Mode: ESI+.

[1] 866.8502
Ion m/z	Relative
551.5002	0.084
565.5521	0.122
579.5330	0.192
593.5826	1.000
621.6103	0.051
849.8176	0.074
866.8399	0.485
Ion formula probably C55H112NO5+. Eluted at 695 s.
Peaks: 565.5521 C37H73O3+; 593.5826 C39H77O3+

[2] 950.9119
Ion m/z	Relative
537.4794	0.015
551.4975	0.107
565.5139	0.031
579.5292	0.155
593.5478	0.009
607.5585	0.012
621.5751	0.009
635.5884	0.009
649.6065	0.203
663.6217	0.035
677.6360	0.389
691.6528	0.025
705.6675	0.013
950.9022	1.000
Level 4: C60H120NO6+. Eluted at 708 s.

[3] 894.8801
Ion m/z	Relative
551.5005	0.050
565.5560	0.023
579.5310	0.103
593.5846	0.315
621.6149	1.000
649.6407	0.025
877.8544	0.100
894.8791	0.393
Ion formula probably C57H116NO5+. Eluted at 712 s.
Peaks: 593.5846 C39H77O3+; 621.6149 C41H81O3+; 877.8544 C57H113O5+ (NH3 lost); 894.8791 C57H116NO5+ precursor

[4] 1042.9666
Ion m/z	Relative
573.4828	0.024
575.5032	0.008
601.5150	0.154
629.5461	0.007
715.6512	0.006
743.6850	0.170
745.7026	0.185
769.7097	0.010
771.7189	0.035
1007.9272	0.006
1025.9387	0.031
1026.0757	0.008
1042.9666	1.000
Ion formula probably C67H128NO6+. Eluted at 728 s.
Peaks: 575.5032 C37H67O4+; 601.5150 C39H69O4+; 745.7026 C49H93O4+; 769.7097 C51H93O4+; 771.7189 C51H95O4+; 1042.9666 C67H128NO6+ precursor

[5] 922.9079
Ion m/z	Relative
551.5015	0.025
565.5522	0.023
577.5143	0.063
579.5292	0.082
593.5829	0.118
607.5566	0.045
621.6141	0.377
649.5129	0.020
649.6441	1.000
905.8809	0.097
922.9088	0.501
[M+NH4]+ of C59H116O5. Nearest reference: TG O-56:0; the fit is partial. Eluted at 732 s.
Peaks: 565.5522 C37H73O3+; 593.5829 C39H77O3+; 621.6141 C41H81O3+; 922.9088 C59H120NO5+ precursor

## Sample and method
Species: Mus musculus
Method: positive ion mode
Genotype: db/db diabetic
Health: diabetic
Material: Plasma
Study: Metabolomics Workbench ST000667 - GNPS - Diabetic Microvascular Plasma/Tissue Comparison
